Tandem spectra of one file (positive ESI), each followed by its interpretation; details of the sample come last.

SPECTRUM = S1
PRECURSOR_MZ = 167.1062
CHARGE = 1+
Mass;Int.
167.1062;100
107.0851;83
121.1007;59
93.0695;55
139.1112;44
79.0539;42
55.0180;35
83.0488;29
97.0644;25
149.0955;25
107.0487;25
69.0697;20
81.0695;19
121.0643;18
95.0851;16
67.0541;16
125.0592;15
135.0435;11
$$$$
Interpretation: Likely formula C10H14O2 ([M+H]+, ion C10H15O2+). Confidence 0.78. Eluted at 8.9 min.
Peak assignments: m/z 55.0180 C3H3O+ loss of C7H12O; m/z 67.0541 C5H7+ loss of C5H8O2; m/z 69.0697 C5H9+ loss of C5H6O2; m/z 79.0539 C6H7+ loss of C4H8O2; m/z 81.0695 C6H9+ loss of C4H6O2; m/z 83.0488 C5H7O+ loss of C5H8O; m/z 93.0695 C7H9+ loss of C3H6O2; m/z 95.0851 C7H11+ loss of C3H4O2; m/z 97.0644 C6H9O+ loss of C4H6O; m/z 107.0487 C7H7O+ loss of C3H8O; m/z 107.0851 C8H11+ loss of C2H4O2; m/z 121.0643 C8H9O+ loss of C2H6O; m/z 121.1007 C9H13+ loss of CH2O2; m/z 125.0592 C7H9O2+ loss of C3H6; m/z 139.1112 C9H15O+ loss of CO; m/z 149.0955 C10H13O+ loss of H2O; m/z 167.1062 C10H15O2+ precursor

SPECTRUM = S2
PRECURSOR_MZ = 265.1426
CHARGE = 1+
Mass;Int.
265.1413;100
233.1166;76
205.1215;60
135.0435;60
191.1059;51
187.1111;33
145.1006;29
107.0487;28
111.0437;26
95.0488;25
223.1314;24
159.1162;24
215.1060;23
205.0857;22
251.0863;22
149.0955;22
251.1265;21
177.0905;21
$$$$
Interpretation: The ion is C15H21O4+. Confidence 1.00. Eluted at 8.9 min.
Peak assignments: m/z 95.0488 C6H7O+ loss of C9H14O3; m/z 107.0487 C7H7O+ loss of C8H14O3; m/z 111.0437 C6H7O2+ loss of C9H14O2; m/z 135.0435 C8H7O2+ loss of C7H14O2; m/z 145.1006 C11H13+ loss of C4H8O4; m/z 149.0955 C10H13O+ loss of C5H8O3; m/z 159.1162 C12H15+ loss of C3H6O4; m/z 177.0905 C11H13O2+ loss of C4H8O2; m/z 187.1111 C13H15O+ loss of C2H6O3; m/z 191.1059 C12H15O2+ loss of C3H6O2; m/z 205.0857 C12H13O3+ loss of C3H8O; m/z 205.1215 C13H17O2+ loss of C2H4O2; m/z 215.1060 C14H15O2+ loss of CH6O2; m/z 223.1314 C13H19O3+ loss of C2H2O; m/z 233.1166 C14H17O3+ loss of CH4O; m/z 251.1265 C14H19O4+ loss of CH2; m/z 265.1413 C15H21O4+ precursor

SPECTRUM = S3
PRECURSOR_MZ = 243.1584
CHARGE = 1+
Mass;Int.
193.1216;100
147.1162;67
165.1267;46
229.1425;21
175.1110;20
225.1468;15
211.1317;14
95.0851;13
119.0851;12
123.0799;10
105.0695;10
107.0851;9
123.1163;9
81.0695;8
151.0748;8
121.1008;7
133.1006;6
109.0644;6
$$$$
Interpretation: The ion is C13H23O4+. Confidence 1.00. Eluted at 8.9 min.
Peak assignments: m/z 81.0695 C6H9+ loss of C7H14O4; m/z 95.0851 C7H11+ loss of C6H12O4; m/z 105.0695 C8H9+ loss of C5H14O4; m/z 107.0851 C8H11+ loss of C5H12O4; m/z 109.0644 C7H9O+ loss of C6H14O3; m/z 119.0851 C9H11+ loss of C4H12O4; m/z 121.1008 C9H13+ loss of C4H10O4; m/z 123.0799 C8H11O+ loss of C5H12O3; m/z 123.1163 C9H15+ loss of C4H8O4; m/z 133.1006 C10H13+ loss of C3H10O4; m/z 147.1162 C11H15+ loss of C2H8O4; m/z 165.1267 C11H17O+ loss of C2H6O3; m/z 175.1110 C12H15O+ loss of CH8O3; m/z 193.1216 C12H17O2+ loss of CH6O2; m/z 211.1317 C12H19O3+ loss of CH4O; m/z 229.1425 C12H21O4+ loss of CH2

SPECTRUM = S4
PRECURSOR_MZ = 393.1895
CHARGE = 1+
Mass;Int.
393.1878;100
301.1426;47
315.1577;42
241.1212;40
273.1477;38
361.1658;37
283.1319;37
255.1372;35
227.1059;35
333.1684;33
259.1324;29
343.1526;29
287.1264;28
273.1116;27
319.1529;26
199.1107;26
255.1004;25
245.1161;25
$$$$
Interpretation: Likely formula C21H28O7 ([M+H]+, ion C21H29O7+). Confidence 0.87. Eluted at 8.9 min.
Peak assignments: m/z 199.1107 C14H15O+ loss of C7H14O6; m/z 227.1059 C15H15O2+ loss of C6H14O5; m/z 241.1212 C16H17O2+ loss of C5H12O5; m/z 245.1161 C15H17O3+ loss of C6H12O4; m/z 255.1372 C17H19O2+ loss of C4H10O5; m/z 259.1324 C16H19O3+ loss of C5H10O4; m/z 273.1116 C16H17O4+ loss of C5H12O3; m/z 273.1477 C17H21O3+ loss of C4H8O4; m/z 283.1319 C18H19O3+ loss of C3H10O4; m/z 287.1264 C17H19O4+ loss of C4H10O3; m/z 301.1426 C18H21O4+ loss of C3H8O3; m/z 315.1577 C19H23O4+ loss of C2H6O3; m/z 319.1529 C18H23O5+ loss of C3H6O2; m/z 333.1684 C19H25O5+ loss of C2H4O2; m/z 343.1526 C20H23O5+ loss of CH6O2; m/z 393.1878 C21H29O7+ precursor

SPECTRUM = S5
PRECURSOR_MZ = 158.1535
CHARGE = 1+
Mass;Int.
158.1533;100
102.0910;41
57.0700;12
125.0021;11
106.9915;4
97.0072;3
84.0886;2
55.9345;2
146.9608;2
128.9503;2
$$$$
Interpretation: The ion is C9H20NO+. Confidence 1.00. Eluted at 8.9 min.
Peak assignments: m/z 57.0700 C4H9+ loss of C5H11NO; m/z 102.0910 C5H12NO+ loss of C4H8; m/z 158.1533 C9H20NO+ precursor

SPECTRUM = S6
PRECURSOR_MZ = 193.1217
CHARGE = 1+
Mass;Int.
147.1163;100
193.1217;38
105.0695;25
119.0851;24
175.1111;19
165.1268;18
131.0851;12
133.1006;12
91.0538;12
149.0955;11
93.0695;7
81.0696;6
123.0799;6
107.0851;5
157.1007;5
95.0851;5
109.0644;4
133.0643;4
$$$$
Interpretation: The ion is C12H17O2+. Confidence 1.00. Eluted at 8.9 min.
Peak assignments: m/z 81.0696 C6H9+ loss of C6H8O2; m/z 91.0538 C7H7+ loss of C5H10O2; m/z 93.0695 C7H9+ loss of C5H8O2; m/z 95.0851 C7H11+ loss of C5H6O2; m/z 105.0695 C8H9+ loss of C4H8O2; m/z 107.0851 C8H11+ loss of C4H6O2; m/z 109.0644 C7H9O+ loss of C5H8O; m/z 119.0851 C9H11+ loss of C3H6O2; m/z 123.0799 C8H11O+ loss of C4H6O; m/z 131.0851 C10H11+ loss of C2H6O2; m/z 133.0643 C9H9O+ loss of C3H8O; m/z 133.1006 C10H13+ loss of C2H4O2; m/z 147.1163 C11H15+ loss of CH2O2; m/z 149.0955 C10H13O+ loss of C2H4O; m/z 157.1007 C12H13+ loss of 2 H2O; m/z 165.1268 C11H17O+ loss of CO; m/z 175.1111 C12H15O+ loss of H2O; m/z 193.1217 C12H17O2+ precursor

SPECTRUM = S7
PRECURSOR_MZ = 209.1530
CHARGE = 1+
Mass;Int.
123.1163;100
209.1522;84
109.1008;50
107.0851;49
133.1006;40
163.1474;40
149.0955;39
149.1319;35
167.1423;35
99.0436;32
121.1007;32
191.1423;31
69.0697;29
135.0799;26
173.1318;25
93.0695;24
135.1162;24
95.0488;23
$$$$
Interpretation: The ion is C13H21O2+. Confidence 1.00. Eluted at 8.9 min.
Peak assignments: m/z 69.0697 C5H9+ loss of C8H12O2; m/z 93.0695 C7H9+ loss of C6H12O2; m/z 95.0488 C6H7O+ loss of C7H14O; m/z 99.0436 C5H7O2+ loss of C8H14; m/z 107.0851 C8H11+ loss of C5H10O2; m/z 109.1008 C8H13+ loss of C5H8O2; m/z 121.1007 C9H13+ loss of C4H8O2; m/z 123.1163 C9H15+ loss of C4H6O2; m/z 133.1006 C10H13+ loss of C3H8O2; m/z 135.0799 C9H11O+ loss of C4H10O; m/z 135.1162 C10H15+ loss of C3H6O2; m/z 149.0955 C10H13O+ loss of C3H8O; m/z 149.1319 C11H17+ loss of C2H4O2; m/z 163.1474 C12H19+ loss of CH2O2; m/z 167.1423 C11H19O+ loss of C2H2O; m/z 173.1318 C13H17+ loss of 2 H2O; m/z 191.1423 C13H19O+ loss of H2O; m/z 209.1522 C13H21O2+ precursor

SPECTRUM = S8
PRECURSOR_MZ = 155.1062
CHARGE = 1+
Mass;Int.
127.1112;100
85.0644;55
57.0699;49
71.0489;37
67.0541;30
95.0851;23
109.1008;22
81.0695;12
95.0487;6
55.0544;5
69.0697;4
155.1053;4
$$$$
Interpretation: The ion is C9H15O2+. Confidence 1.00. Eluted at 8.9 min.
Peak assignments: m/z 55.0544 C4H7+ loss of C5H8O2; m/z 57.0699 C4H9+ loss of C5H6O2; m/z 67.0541 C5H7+ loss of C4H8O2; m/z 69.0697 C5H9+ loss of C4H6O2; m/z 71.0489 C4H7O+ loss of C5H8O; m/z 81.0695 C6H9+ loss of C3H6O2; m/z 85.0644 C5H9O+ loss of C4H6O; m/z 95.0487 C6H7O+ loss of C3H8O; m/z 95.0851 C7H11+ loss of C2H4O2; m/z 109.1008 C8H13+ loss of CH2O2; m/z 127.1112 C8H15O+ loss of CO; m/z 155.1053 C9H15O2+ precursor

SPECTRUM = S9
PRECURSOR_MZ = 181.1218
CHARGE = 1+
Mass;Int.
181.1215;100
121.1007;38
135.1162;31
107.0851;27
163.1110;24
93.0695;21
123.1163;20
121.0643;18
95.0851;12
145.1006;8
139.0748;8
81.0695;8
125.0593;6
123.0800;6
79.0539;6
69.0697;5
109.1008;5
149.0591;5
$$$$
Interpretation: Level 2: Dihydroactinidiolide | C11H16O2 | [M+H]+ | CC1(C)CCCC2(C)OC(=O)C=C12 No standard was run, so an isomer is possible. Class: Organoheterocyclic compounds / Benzofurans. Eluted at 8.9 min.
Peak assignments: m/z 69.0697 C5H9+ loss of C6H8O2; m/z 79.0539 C6H7+ loss of C5H10O2; m/z 81.0695 C6H9+ loss of C5H8O2; m/z 93.0695 C7H9+ loss of C4H8O2; m/z 95.0851 C7H11+ loss of C4H6O2; m/z 107.0851 C8H11+ loss of C3H6O2; m/z 109.1008 C8H13+ loss of C3H4O2; m/z 121.0643 C8H9O+ loss of C3H8O; m/z 121.1007 C9H13+ loss of C2H4O2; m/z 123.0800 C8H11O+ loss of C3H6O; m/z 125.0593 C7H9O2+ loss of C4H8; m/z 135.1162 C10H15+ loss of CH2O2; m/z 139.0748 C8H11O2+ loss of C3H6; m/z 145.1006 C11H13+ loss of 2 H2O; m/z 163.1110 C11H15O+ loss of H2O; m/z 181.1215 C11H17O2+ precursor

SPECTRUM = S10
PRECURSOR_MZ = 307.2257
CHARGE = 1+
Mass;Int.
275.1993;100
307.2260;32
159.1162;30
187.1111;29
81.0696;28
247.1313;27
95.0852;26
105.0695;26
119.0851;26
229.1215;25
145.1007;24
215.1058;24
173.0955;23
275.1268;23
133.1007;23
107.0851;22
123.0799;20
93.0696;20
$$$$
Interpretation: The ion is C19H31O3+. Confidence 1.00. Eluted at 8.9 min.
Peak assignments: m/z 81.0696 C6H9+; m/z 93.0696 C7H9+; m/z 95.0852 C7H11+; m/z 105.0695 C8H9+; m/z 107.0851 C8H11+; m/z 119.0851 C9H11+ loss of C10H20O3; m/z 123.0799 C8H11O+ loss of C11H20O2; m/z 133.1007 C10H13+ loss of C9H18O3; m/z 145.1007 C11H13+ loss of C8H18O3; m/z 159.1162 C12H15+ loss of C7H16O3; m/z 275.1993 C18H27O2+ loss of CH4O; m/z 307.2260 C19H31O3+ precursor

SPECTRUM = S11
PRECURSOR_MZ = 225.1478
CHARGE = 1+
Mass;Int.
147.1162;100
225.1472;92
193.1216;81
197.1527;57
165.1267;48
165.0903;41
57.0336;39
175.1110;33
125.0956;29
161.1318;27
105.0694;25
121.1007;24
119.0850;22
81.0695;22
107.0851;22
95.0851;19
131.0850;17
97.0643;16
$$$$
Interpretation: The ion is C13H21O3+. Confidence 1.00. Eluted at 8.9 min.
Peak assignments: m/z 57.0336 C3H5O+ loss of C10H16O2; m/z 81.0695 C6H9+ loss of C7H12O3; m/z 95.0851 C7H11+ loss of C6H10O3; m/z 97.0643 C6H9O+ loss of C7H12O2; m/z 105.0694 C8H9+ loss of C5H12O3; m/z 107.0851 C8H11+ loss of C5H10O3; m/z 119.0850 C9H11+ loss of C4H10O3; m/z 121.1007 C9H13+ loss of C4H8O3; m/z 125.0956 C8H13O+ loss of C5H8O2; m/z 131.0850 C10H11+ loss of C3H10O3; m/z 147.1162 C11H15+ loss of C2H6O3; m/z 161.1318 C12H17+ loss of CH2O2 + H2O; m/z 165.0903 C10H13O2+ loss of C3H8O; m/z 165.1267 C11H17O+ loss of C2H4O2; m/z 175.1110 C12H15O+ loss of CH6O2; m/z 193.1216 C12H17O2+ loss of CH4O; m/z 197.1527 C12H21O2+ loss of CO; m/z 225.1472 C13H21O3+ precursor

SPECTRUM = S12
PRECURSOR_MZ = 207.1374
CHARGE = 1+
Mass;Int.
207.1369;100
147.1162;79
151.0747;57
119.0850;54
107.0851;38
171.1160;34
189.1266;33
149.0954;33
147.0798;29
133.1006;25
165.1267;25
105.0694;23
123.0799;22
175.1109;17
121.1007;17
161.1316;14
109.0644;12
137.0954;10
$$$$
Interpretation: The ion is C13H19O2+. Confidence 1.00. Eluted at 8.9 min.
Peak assignments: m/z 105.0694 C8H9+ loss of C5H10O2; m/z 107.0851 C8H11+ loss of C5H8O2; m/z 109.0644 C7H9O+ loss of C6H10O; m/z 119.0850 C9H11+ loss of C4H8O2; m/z 121.1007 C9H13+ loss of C4H6O2; m/z 123.0799 C8H11O+ loss of C5H8O; m/z 133.1006 C10H13+ loss of C3H6O2; m/z 137.0954 C9H13O+ loss of C4H6O; m/z 147.0798 C10H11O+ loss of C3H8O; m/z 147.1162 C11H15+ loss of C2H4O2; m/z 149.0954 C10H13O+ loss of C3H6O; m/z 151.0747 C9H11O2+ loss of C4H8; m/z 161.1316 C12H17+ loss of CH2O2; m/z 165.1267 C11H17O+ loss of C2H2O; m/z 171.1160 C13H15+ loss of 2 H2O; m/z 175.1109 C12H15O+ loss of CH4O; m/z 189.1266 C13H17O+ loss of H2O; m/z 207.1369 C13H19O2+ precursor

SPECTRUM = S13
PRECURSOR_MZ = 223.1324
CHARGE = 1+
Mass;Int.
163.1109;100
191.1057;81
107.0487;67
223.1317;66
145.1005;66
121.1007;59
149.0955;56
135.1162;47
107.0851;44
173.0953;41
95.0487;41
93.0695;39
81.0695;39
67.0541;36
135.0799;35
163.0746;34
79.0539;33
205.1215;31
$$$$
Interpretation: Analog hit: Methyl jasmonate | CCC=CCC1C(=O)CCC1CC(=O)OC | [M+H]+ | delta -2.0157 | -H2. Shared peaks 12, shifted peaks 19. That gives C13H18O3 ([M+H]+). The formula is firmer than the structure. Eluted at 9.0 min.
Peak assignments: m/z 67.0541 C5H7+ loss of C8H12O3; m/z 79.0539 C6H7+ loss of C7H12O3; m/z 81.0695 C6H9+ loss of C7H10O3; m/z 93.0695 C7H9+ loss of C6H10O3; m/z 95.0487 C6H7O+ loss of C7H12O2; m/z 107.0487 C7H7O+ loss of C6H12O2; m/z 107.0851 C8H11+ loss of C5H8O3; m/z 121.1007 C9H13+ loss of C4H6O3; m/z 145.1005 C11H13+ loss of C2H6O3; m/z 149.0955 C10H13O+ loss of C3H6O2; m/z 163.0746 C10H11O2+ loss of C3H8O; m/z 163.1109 C11H15O+ loss of C2H4O2; m/z 173.0953 C12H13O+ loss of CH6O2; m/z 191.1057 C12H15O2+ loss of CH4O; m/z 205.1215 C13H17O2+ loss of H2O; m/z 223.1317 C13H19O3+ precursor

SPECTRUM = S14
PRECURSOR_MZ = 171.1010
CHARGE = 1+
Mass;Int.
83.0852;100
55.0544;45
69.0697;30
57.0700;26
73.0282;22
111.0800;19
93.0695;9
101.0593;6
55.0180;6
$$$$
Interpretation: The ion is C9H15O3+. Confidence 1.00. Eluted at 9.0 min.
Peak assignments: m/z 55.0180 C3H3O+ loss of C6H12O2; m/z 55.0544 C4H7+ loss of C5H8O3; m/z 57.0700 C4H9+ loss of C5H6O3; m/z 69.0697 C5H9+ loss of C4H6O3; m/z 73.0282 C3H5O2+ loss of C6H10O; m/z 83.0852 C6H11+ loss of C3H4O3; m/z 93.0695 C7H9+ loss of C2H6O3; m/z 101.0593 C5H9O2+ loss of C4H6O; m/z 111.0800 C7H11O+ loss of C2H4O2

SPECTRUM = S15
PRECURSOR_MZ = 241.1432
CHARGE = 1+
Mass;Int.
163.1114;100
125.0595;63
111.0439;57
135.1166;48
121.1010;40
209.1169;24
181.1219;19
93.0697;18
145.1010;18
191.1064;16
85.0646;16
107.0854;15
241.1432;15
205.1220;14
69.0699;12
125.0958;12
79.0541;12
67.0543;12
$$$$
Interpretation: The ion is C13H21O4+. Confidence 0.99. Eluted at 9.0 min.
Peak assignments: m/z 67.0543 C5H7+ loss of C8H14O4; m/z 69.0699 C5H9+ loss of C8H12O4; m/z 79.0541 C6H7+ loss of C7H14O4; m/z 85.0646 C5H9O+ loss of C8H12O3; m/z 93.0697 C7H9+ loss of C6H12O4; m/z 107.0854 C8H11+ loss of C5H10O4; m/z 111.0439 C6H7O2+ loss of C7H14O2; m/z 121.1010 C9H13+ loss of C4H8O4; m/z 125.0595 C7H9O2+ loss of C6H12O2; m/z 125.0958 C8H13O+ loss of C5H8O3; m/z 135.1166 C10H15+ loss of C3H6O4; m/z 145.1010 C11H13+ loss of C2H8O4; m/z 163.1114 C11H15O+ loss of C2H6O3; m/z 181.1219 C11H17O2+ loss of C2H4O2; m/z 191.1064 C12H15O2+ loss of CH6O2; m/z 205.1220 C13H17O2+ loss of 2 H2O; m/z 209.1169 C12H17O3+ loss of CH4O; m/z 241.1432 C13H21O4+ precursor

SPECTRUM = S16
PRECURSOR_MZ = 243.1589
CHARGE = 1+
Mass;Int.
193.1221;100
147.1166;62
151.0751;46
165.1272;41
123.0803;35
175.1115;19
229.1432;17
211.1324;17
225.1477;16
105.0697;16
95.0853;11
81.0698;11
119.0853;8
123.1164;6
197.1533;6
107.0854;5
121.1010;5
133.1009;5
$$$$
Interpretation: The ion is C13H23O4+. Confidence 1.00. Eluted at 9.0 min.
Peak assignments: m/z 81.0698 C6H9+ loss of C7H14O4; m/z 95.0853 C7H11+ loss of C6H12O4; m/z 105.0697 C8H9+ loss of C5H14O4; m/z 107.0854 C8H11+ loss of C5H12O4; m/z 119.0853 C9H11+ loss of C4H12O4; m/z 121.1010 C9H13+ loss of C4H10O4; m/z 123.0803 C8H11O+ loss of C5H12O3; m/z 123.1164 C9H15+ loss of C4H8O4; m/z 133.1009 C10H13+ loss of C3H10O4; m/z 147.1166 C11H15+ loss of C2H8O4; m/z 165.1272 C11H17O+ loss of C2H6O3; m/z 175.1115 C12H15O+ loss of CH8O3; m/z 193.1221 C12H17O2+ loss of CH6O2; m/z 197.1533 C12H21O2+ loss of CH2O2; m/z 211.1324 C12H19O3+ loss of CH4O; m/z 225.1477 C13H21O3+ loss of H2O; m/z 229.1432 C12H21O4+ loss of CH2

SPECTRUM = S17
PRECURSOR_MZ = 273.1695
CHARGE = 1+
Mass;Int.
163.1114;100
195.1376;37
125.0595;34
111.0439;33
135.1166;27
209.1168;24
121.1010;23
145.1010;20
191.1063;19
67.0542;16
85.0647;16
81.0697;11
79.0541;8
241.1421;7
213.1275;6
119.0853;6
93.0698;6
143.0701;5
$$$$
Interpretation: Likely formula C14H24O5 ([M+H]+, ion C14H25O5+). Confidence 0.96. Eluted at 9.0 min.
Peak assignments: m/z 67.0542 C5H7+; m/z 79.0541 C6H7+ loss of C8H18O5; m/z 81.0697 C6H9+ loss of C8H16O5; m/z 85.0647 C5H9O+ loss of C9H16O4; m/z 93.0698 C7H9+ loss of C7H16O5; m/z 111.0439 C6H7O2+ loss of C8H18O3; m/z 119.0853 C9H11+ loss of C5H14O5; m/z 121.1010 C9H13+ loss of C5H12O5; m/z 125.0595 C7H9O2+ loss of C7H16O3; m/z 135.1166 C10H15+ loss of C4H10O5; m/z 143.0701 C7H11O3+ loss of C7H14O2; m/z 145.1010 C11H13+ loss of C3H12O5; m/z 163.1114 C11H15O+ loss of C3H10O4; m/z 191.1063 C12H15O2+ loss of C2H10O3; m/z 195.1376 C12H19O2+ loss of C2H6O3; m/z 209.1168 C12H17O3+ loss of C2H8O2; m/z 241.1421 C13H21O4+ loss of CH4O

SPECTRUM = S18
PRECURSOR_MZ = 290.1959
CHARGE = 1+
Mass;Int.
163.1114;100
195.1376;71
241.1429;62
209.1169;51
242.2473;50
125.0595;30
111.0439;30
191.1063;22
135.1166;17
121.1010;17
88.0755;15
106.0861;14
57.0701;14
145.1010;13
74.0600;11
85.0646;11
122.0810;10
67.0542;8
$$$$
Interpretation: Likely formula C14H24O5 ([M+NH4]+, ion C14H28NO5+). Confidence 0.96. Eluted at 9.0 min.
Peak assignments: m/z 57.0701 C4H9+; m/z 67.0542 C5H7+; m/z 85.0646 C5H9O+; m/z 111.0439 C6H7O2+ loss of C8H21NO3; m/z 121.1010 C9H13+ loss of C5H15NO5; m/z 125.0595 C7H9O2+ loss of C7H19NO3; m/z 135.1166 C10H15+ loss of C4H13NO5; m/z 145.1010 C11H13+ loss of C3H15NO5; m/z 163.1114 C11H15O+ loss of C3H13NO4; m/z 191.1063 C12H15O2+ loss of C2H13NO3; m/z 195.1376 C12H19O2+ loss of C2H9NO3; m/z 209.1169 C12H17O3+ loss of C2H11NO2; m/z 241.1429 C13H21O4+ loss of CH7NO
Ranked candidates for C14H24O5 [M+NH4]+: dimethyl 6-oxododecanedioate, COC(=O)CCCCCC(=O)CCCCC(=O)OC (0.10); other (0.90)

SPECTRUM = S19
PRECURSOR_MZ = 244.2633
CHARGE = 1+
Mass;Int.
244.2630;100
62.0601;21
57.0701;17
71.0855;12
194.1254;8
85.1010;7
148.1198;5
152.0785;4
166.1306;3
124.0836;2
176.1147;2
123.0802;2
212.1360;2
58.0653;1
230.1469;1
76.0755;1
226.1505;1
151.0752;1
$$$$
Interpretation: Likely formula C15H33NO ([M+H]+, ion C15H34NO+). Confidence 0.92. Eluted at 9.0 min.
Peak assignments: m/z 57.0701 C4H9+ loss of C11H25NO; m/z 58.0653 C3H8N+ loss of C12H26O; m/z 62.0601 C2H8NO+ loss of C13H26; m/z 71.0855 C5H11+ loss of C10H23NO; m/z 76.0755 C3H10NO+ loss of C12H24; m/z 85.1010 C6H13+ loss of C9H21NO; m/z 244.2630 C15H34NO+ precursor
Ranked candidates for C15H33NO [M+H]+: 2-(tridecan-2-ylamino)ethanol, CCCCCCCCCCCC(C)NCCO (0.15); other (0.85)

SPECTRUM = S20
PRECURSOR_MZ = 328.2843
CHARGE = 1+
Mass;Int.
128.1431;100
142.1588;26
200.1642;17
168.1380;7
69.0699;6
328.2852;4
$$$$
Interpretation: The ion is C19H38NO3+. Confidence 0.99. Eluted at 9.0 min.
Peak assignments: m/z 69.0699 C5H9+; m/z 128.1431 C8H18N+; m/z 142.1588 C9H20N+ loss of C10H18O3; m/z 168.1380 C10H18NO+ loss of C9H20O2; m/z 200.1642 C11H22NO2+ loss of C8H16O; m/z 328.2852 C19H38NO3+ precursor

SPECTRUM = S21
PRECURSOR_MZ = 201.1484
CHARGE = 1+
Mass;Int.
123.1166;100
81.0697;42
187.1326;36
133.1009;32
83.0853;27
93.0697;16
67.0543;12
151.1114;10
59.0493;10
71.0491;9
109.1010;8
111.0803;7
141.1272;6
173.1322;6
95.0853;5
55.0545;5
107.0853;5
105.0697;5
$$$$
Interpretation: The ion is C11H21O3+. Class: Fatty Acyls. Confidence 1.00. Eluted at 9.0 min.
Peak assignments: m/z 55.0545 C4H7+ loss of C7H14O3; m/z 59.0493 C3H7O+ loss of C8H14O2; m/z 67.0543 C5H7+ loss of C6H14O3; m/z 71.0491 C4H7O+ loss of C7H14O2; m/z 81.0697 C6H9+ loss of C5H12O3; m/z 83.0853 C6H11+ loss of C5H10O3; m/z 93.0697 C7H9+ loss of C4H12O3; m/z 95.0853 C7H11+ loss of C4H10O3; m/z 105.0697 C8H9+ loss of C3H12O3; m/z 107.0853 C8H11+ loss of C3H10O3; m/z 109.1010 C8H13+ loss of C3H8O3; m/z 111.0803 C7H11O+ loss of C4H10O2; m/z 123.1166 C9H15+ loss of C2H6O3; m/z 133.1009 C10H13+ loss of CH8O3; m/z 141.1272 C9H17O+ loss of C2H4O2; m/z 151.1114 C10H15O+ loss of CH6O2; m/z 187.1326 C10H19O3+ loss of CH2

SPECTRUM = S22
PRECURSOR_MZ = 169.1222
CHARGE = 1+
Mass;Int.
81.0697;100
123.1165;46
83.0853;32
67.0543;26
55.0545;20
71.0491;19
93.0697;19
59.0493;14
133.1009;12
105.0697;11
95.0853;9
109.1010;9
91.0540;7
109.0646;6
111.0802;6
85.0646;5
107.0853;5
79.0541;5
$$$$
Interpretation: The ion is C10H17O2+. Possibly formed in the source. Confidence 1.00. Eluted at 9.0 min.
Peak assignments: m/z 55.0545 C4H7+ loss of C6H10O2; m/z 59.0493 C3H7O+ loss of C7H10O; m/z 67.0543 C5H7+ loss of C5H10O2; m/z 71.0491 C4H7O+ loss of C6H10O; m/z 79.0541 C6H7+ loss of C4H10O2; m/z 81.0697 C6H9+ loss of C4H8O2; m/z 83.0853 C6H11+ loss of C4H6O2; m/z 85.0646 C5H9O+ loss of C5H8O; m/z 91.0540 C7H7+ loss of C3H10O2; m/z 93.0697 C7H9+ loss of C3H8O2; m/z 95.0853 C7H11+ loss of C3H6O2; m/z 105.0697 C8H9+ loss of C2H8O2; m/z 107.0853 C8H11+ loss of C2H6O2; m/z 109.0646 C7H9O+ loss of C3H8O; m/z 109.1010 C8H13+ loss of C2H4O2; m/z 111.0802 C7H11O+ loss of C3H6O; m/z 123.1165 C9H15+ loss of CH2O2; m/z 133.1009 C10H13+ loss of 2 H2O

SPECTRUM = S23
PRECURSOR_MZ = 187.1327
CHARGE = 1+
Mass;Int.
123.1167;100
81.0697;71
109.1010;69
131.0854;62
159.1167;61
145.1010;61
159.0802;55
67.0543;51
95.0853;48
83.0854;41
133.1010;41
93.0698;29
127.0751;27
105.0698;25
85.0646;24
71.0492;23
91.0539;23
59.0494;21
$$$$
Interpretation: The ion is C10H19O3+. Possibly formed in the source. Confidence 1.00. Eluted at 9.0 min.
Peak assignments: m/z 59.0494 C3H7O+ loss of C7H12O2; m/z 67.0543 C5H7+ loss of C5H12O3; m/z 71.0492 C4H7O+ loss of C6H12O2; m/z 81.0697 C6H9+ loss of C4H10O3; m/z 83.0854 C6H11+ loss of C4H8O3; m/z 85.0646 C5H9O+ loss of C5H10O2; m/z 91.0539 C7H7+ loss of C3H12O3; m/z 93.0698 C7H9+ loss of C3H10O3; m/z 95.0853 C7H11+ loss of C3H8O3; m/z 105.0698 C8H9+ loss of C2H10O3; m/z 109.1010 C8H13+ loss of C2H6O3; m/z 123.1167 C9H15+ loss of CH2O2 + H2O; m/z 127.0751 C7H11O2+ loss of C3H8O; m/z 133.1010 C10H13+ loss of 3 H2O

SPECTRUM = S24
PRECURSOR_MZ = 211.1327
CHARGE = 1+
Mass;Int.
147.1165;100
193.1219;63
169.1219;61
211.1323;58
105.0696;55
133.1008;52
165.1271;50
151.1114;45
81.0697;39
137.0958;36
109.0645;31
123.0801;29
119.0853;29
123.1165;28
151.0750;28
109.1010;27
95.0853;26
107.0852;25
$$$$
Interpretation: The ion is C12H19O3+. Confidence 1.00. Eluted at 9.0 min.
Peak assignments: m/z 81.0697 C6H9+ loss of C6H10O3; m/z 95.0853 C7H11+ loss of C5H8O3; m/z 105.0696 C8H9+ loss of C4H10O3; m/z 107.0852 C8H11+ loss of C4H8O3; m/z 109.0645 C7H9O+ loss of C5H10O2; m/z 109.1010 C8H13+ loss of C4H6O3; m/z 119.0853 C9H11+ loss of C3H8O3; m/z 123.0801 C8H11O+ loss of C4H8O2; m/z 123.1165 C9H15+ loss of C3H4O3; m/z 133.1008 C10H13+ loss of C2H6O3; m/z 137.0958 C9H13O+ loss of C3H6O2; m/z 147.1165 C11H15+ loss of CH2O2 + H2O; m/z 151.0750 C9H11O2+ loss of C3H8O; m/z 151.1114 C10H15O+ loss of C2H4O2; m/z 165.1271 C11H17O+ loss of CH2O2; m/z 169.1219 C10H17O2+ loss of C2H2O; m/z 193.1219 C12H17O2+ loss of H2O; m/z 211.1323 C12H19O3+ precursor

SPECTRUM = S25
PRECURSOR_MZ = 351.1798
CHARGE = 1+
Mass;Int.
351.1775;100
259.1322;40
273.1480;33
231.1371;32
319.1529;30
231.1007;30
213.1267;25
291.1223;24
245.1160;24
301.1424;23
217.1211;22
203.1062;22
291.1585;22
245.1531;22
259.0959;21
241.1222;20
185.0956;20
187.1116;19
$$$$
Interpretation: Likely formula C19H26O6 ([M+H]+, ion C19H27O6+). Confidence 0.86. Eluted at 9.0 min.
Peak assignments: m/z 185.0956 C13H13O+ loss of C6H14O5; m/z 187.1116 C13H15O+ loss of C6H12O5; m/z 203.1062 C13H15O2+ loss of C6H12O4; m/z 213.1267 C15H17O+ loss of C4H10O5; m/z 217.1211 C14H17O2+ loss of C5H10O4; m/z 231.1007 C14H15O3+ loss of C5H12O3; m/z 231.1371 C15H19O2+ loss of C4H8O4; m/z 241.1222 C16H17O2+ loss of C3H10O4; m/z 245.1160 C15H17O3+ loss of C4H10O3; m/z 245.1531 C16H21O2+ loss of C3H6O4; m/z 259.1322 C16H19O3+ loss of C3H8O3; m/z 273.1480 C17H21O3+ loss of C2H6O3; m/z 291.1223 C16H19O5+ loss of C3H8O; m/z 291.1585 C17H23O4+ loss of C2H4O2; m/z 301.1424 C18H21O4+ loss of CH6O2; m/z 319.1529 C18H23O5+ loss of CH4O; m/z 351.1775 C19H27O6+ precursor

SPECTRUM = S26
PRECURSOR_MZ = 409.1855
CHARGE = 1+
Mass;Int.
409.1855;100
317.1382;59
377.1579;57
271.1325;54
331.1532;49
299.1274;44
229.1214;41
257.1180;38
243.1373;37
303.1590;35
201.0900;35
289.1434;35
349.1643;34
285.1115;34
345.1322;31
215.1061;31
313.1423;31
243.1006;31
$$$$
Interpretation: Likely formula C21H28O8 ([M+H]+, ion C21H29O8+). Confidence 0.90. Eluted at 9.0 min.
Peak assignments: m/z 201.0900 C13H13O2+; m/z 215.1061 C14H15O2+ loss of C7H14O6; m/z 229.1214 C15H17O2+ loss of C6H12O6; m/z 243.1006 C15H15O3+ loss of C6H14O5; m/z 243.1373 C16H19O2+ loss of C5H10O6; m/z 271.1325 C17H19O3+ loss of C4H10O5; m/z 289.1434 C17H21O4+ loss of C4H8O4; m/z 299.1274 C18H19O4+ loss of C3H10O4; m/z 303.1590 C18H23O4+ loss of C3H6O4; m/z 313.1423 C19H21O4+ loss of C2H8O4; m/z 317.1382 C18H21O5+ loss of C3H8O3; m/z 331.1532 C19H23O5+ loss of C2H6O3; m/z 345.1322 C19H21O6+ loss of C2H8O2; m/z 349.1643 C19H25O6+ loss of C2H4O2; m/z 377.1579 C20H25O7+ loss of CH4O; m/z 409.1855 C21H29O8+ precursor

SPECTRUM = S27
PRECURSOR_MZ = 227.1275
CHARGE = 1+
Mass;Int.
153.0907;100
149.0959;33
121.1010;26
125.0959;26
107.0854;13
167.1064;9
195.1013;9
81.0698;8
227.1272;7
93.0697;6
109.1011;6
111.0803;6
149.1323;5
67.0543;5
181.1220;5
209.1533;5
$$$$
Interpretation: Likely formula C12H18O4 ([M+H]+, ion C12H19O4+). Confidence 0.92. Eluted at 9.0 min.
Peak assignments: m/z 67.0543 C5H7+ loss of C7H12O4; m/z 81.0698 C6H9+ loss of C6H10O4; m/z 93.0697 C7H9+ loss of C5H10O4; m/z 107.0854 C8H11+ loss of C4H8O4; m/z 109.1011 C8H13+ loss of C4H6O4; m/z 111.0803 C7H11O+ loss of C5H8O3; m/z 121.1010 C9H13+ loss of C3H6O4; m/z 125.0959 C8H13O+ loss of C4H6O3; m/z 149.0959 C10H13O+ loss of C2H6O3; m/z 149.1323 C11H17+ loss of CH2O4; m/z 153.0907 C9H13O2+ loss of C3H6O2; m/z 167.1064 C10H15O2+ loss of C2H4O2; m/z 181.1220 C11H17O2+ loss of CH2O2; m/z 195.1013 C11H15O3+ loss of CH4O; m/z 227.1272 C12H19O4+ precursor

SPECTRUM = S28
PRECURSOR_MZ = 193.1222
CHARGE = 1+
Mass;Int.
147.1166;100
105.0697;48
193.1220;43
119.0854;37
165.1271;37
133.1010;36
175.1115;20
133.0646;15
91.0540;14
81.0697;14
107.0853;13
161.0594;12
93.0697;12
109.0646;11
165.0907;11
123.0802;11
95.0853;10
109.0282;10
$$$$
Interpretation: The ion is C12H17O2+. Confidence 1.00. Eluted at 9.0 min.
Peak assignments: m/z 81.0697 C6H9+ loss of C6H8O2; m/z 91.0540 C7H7+ loss of C5H10O2; m/z 93.0697 C7H9+ loss of C5H8O2; m/z 95.0853 C7H11+ loss of C5H6O2; m/z 105.0697 C8H9+ loss of C4H8O2; m/z 107.0853 C8H11+ loss of C4H6O2; m/z 109.0282 C6H5O2+ loss of C6H12; m/z 109.0646 C7H9O+ loss of C5H8O; m/z 119.0854 C9H11+ loss of C3H6O2; m/z 123.0802 C8H11O+ loss of C4H6O; m/z 133.0646 C9H9O+ loss of C3H8O; m/z 133.1010 C10H13+ loss of C2H4O2; m/z 147.1166 C11H15+ loss of CH2O2; m/z 165.0907 C10H13O2+ loss of C2H4; m/z 165.1271 C11H17O+ loss of CO; m/z 175.1115 C12H15O+ loss of H2O; m/z 193.1220 C12H17O2+ precursor

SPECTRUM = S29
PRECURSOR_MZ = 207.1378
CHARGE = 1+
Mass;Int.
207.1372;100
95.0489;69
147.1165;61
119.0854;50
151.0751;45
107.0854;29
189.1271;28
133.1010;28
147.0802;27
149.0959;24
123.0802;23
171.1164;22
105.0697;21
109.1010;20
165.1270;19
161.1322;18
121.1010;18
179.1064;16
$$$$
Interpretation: The ion is C13H19O2+. Confidence 1.00. Eluted at 9.0 min.
Peak assignments: m/z 95.0489 C6H7O+ loss of C7H12O; m/z 105.0697 C8H9+ loss of C5H10O2; m/z 107.0854 C8H11+ loss of C5H8O2; m/z 109.1010 C8H13+ loss of C5H6O2; m/z 119.0854 C9H11+ loss of C4H8O2; m/z 121.1010 C9H13+ loss of C4H6O2; m/z 123.0802 C8H11O+ loss of C5H8O; m/z 133.1010 C10H13+ loss of C3H6O2; m/z 147.0802 C10H11O+ loss of C3H8O; m/z 147.1165 C11H15+ loss of C2H4O2; m/z 149.0959 C10H13O+ loss of C3H6O; m/z 151.0751 C9H11O2+ loss of C4H8; m/z 161.1322 C12H17+ loss of CH2O2; m/z 165.1270 C11H17O+ loss of C2H2O; m/z 171.1164 C13H15+ loss of 2 H2O; m/z 179.1064 C11H15O2+ loss of C2H4; m/z 189.1271 C13H17O+ loss of H2O; m/z 207.1372 C13H19O2+ precursor

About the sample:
Source given for the study: environmental samples
Preparation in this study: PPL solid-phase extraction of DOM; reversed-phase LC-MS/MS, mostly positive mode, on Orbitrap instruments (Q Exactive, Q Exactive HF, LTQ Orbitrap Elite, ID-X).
Material: algae extract 45% in marine DOM
Method: laboratory 16
Extract: PPL solid-phase extraction
Dataset: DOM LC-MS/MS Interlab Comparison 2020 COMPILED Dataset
Tags: Dissolved Organic Matter, interlab comparison
